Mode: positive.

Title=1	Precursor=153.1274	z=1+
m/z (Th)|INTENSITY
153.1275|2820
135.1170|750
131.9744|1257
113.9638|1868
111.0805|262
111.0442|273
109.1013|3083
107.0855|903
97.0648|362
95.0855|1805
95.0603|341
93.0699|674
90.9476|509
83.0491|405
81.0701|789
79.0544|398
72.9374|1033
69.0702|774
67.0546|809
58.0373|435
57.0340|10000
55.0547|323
The ion is C10H17O+. It comes off at 199 s.
Peak assignments: m/z 153.1275 C10H17O+ precursor; m/z 135.1170 C10H15+ (loss of H2O); m/z 109.1013 C8H13+ (loss of C2H4O); m/z 107.0855 C8H11+ (loss of C2H6O); m/z 95.0855 C7H11+ (loss of C3H6O); m/z 93.0699 C7H9+ (loss of C3H8O); m/z 83.0491 C5H7O+ (loss of C5H10); m/z 81.0701 C6H9+ (loss of C4H8O); m/z 69.0702 C5H9+ (loss of C5H8O); m/z 67.0546 C5H7+ (loss of C5H10O); m/z 57.0340 C3H5O+ (loss of C7H12)

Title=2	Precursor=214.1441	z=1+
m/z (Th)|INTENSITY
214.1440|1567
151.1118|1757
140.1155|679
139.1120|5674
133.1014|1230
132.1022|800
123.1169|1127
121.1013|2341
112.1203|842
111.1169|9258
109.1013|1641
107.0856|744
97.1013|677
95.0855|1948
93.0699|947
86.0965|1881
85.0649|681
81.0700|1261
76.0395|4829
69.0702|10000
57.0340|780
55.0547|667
The ion is C11H20NO3+. It comes off at 202 s.
Peak assignments: m/z 214.1440 C11H20NO3+ precursor; m/z 151.1118 C10H15O+ (loss of CH5NO2); m/z 139.1120 C9H15O+ (loss of C2H5NO2); m/z 133.1014 C10H13+ (loss of CH7NO3); m/z 132.1022 C6H14NO2+ (loss of C5H6O); m/z 123.1169 C9H15+ (loss of C2H5NO3); m/z 111.1169 C8H15+; m/z 109.1013 C8H13+; m/z 107.0856 C8H11+; m/z 97.1013 C7H13+; m/z 95.0855 C7H11+; m/z 93.0699 C7H9+; m/z 86.0965 C5H12N+; m/z 85.0649 C5H9O+; m/z 81.0700 C6H9+; m/z 76.0395 C2H6NO2+; m/z 69.0702 C5H9+; m/z 57.0340 C3H5O+; m/z 55.0547 C4H7+

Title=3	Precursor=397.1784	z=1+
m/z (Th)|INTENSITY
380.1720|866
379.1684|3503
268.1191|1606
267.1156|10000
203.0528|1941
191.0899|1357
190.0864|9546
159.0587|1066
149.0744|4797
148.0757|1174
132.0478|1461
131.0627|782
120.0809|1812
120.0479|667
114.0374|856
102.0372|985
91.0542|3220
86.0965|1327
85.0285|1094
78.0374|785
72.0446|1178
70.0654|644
Likely formula C19H28N2O5S ([M+H]+, ion C19H29N2O5S+). It comes off at 203 s.
Possible structures for C19H28N2O5S [M+H]+ (probability): CC(C)(CO)C(O)C(=O)NCCC(=O)NCCSC(=O)Cc1ccccc1 (in silico) (0.24); other (0.76)
Peak assignments: m/z 379.1684 C19H27N2O4S+ (loss of H2O); m/z 267.1156 C13H19N2O2S+; m/z 203.0528 C12H11OS+; m/z 190.0864 C11H12NO2+; m/z 159.0587 C6H11N2OS+; m/z 149.0744 C5H13N2OS+; m/z 148.0757 C9H10NO+; m/z 132.0478 C5H10NOS+; m/z 131.0627 C5H11N2S+; m/z 120.0809 C8H10N+; m/z 120.0479 C4H10NOS+; m/z 114.0374 C5H8NS+; m/z 102.0372 C4H8NS+; m/z 91.0542 C7H7+; m/z 86.0965 C5H12N+; m/z 85.0285 C4H5O2+; m/z 78.0374 C2H8NS+; m/z 72.0446 C3H6NO+; m/z 70.0654 C4H8N+

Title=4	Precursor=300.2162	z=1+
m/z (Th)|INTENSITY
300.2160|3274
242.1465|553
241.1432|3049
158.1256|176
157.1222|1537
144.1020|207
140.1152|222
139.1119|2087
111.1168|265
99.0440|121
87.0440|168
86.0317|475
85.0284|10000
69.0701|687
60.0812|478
Fragments are those of a acylcarnitine. Mass fits CAR 9:1, C16H29NO4, as [M+H]+. It comes off at 204 s.
Peak assignments: m/z 300.2160 C16H30NO4+ precursor; m/z 241.1432 C13H21O4+ (loss of C3H9N); m/z 157.1222 C9H17O2+; m/z 139.1119 C9H15O+; m/z 85.0284 C4H5O2+; m/z 69.0701 C5H9+; m/z 60.0812 C3H10N+

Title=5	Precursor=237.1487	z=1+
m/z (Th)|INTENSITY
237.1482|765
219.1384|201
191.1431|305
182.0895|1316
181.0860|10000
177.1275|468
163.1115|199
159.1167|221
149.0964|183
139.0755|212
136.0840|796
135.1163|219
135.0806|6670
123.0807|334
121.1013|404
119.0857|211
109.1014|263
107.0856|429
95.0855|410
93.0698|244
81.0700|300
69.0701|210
The ion is C14H21O3+. It comes off at 204 s.
Peak assignments: m/z 237.1482 C14H21O3+ precursor; m/z 181.0860 C10H13O3+ (loss of C4H8); m/z 177.1275 C12H17O+ (loss of C2H4O2); m/z 135.0806 C9H11O+; m/z 107.0856 C8H11+; m/z 95.0855 C7H11+

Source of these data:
Organism or sample type: Mus musculus
Instrument: Q Exactive
Method: RPLC positive mode Q Exactive
Treatment: intermittent hypoxia and hypercapnia
Medium: high-fat diet
Genotype: Ldlr knockout
Material: feces
Health: obstructive sleep apnea model
Time: age 10 weeks
Data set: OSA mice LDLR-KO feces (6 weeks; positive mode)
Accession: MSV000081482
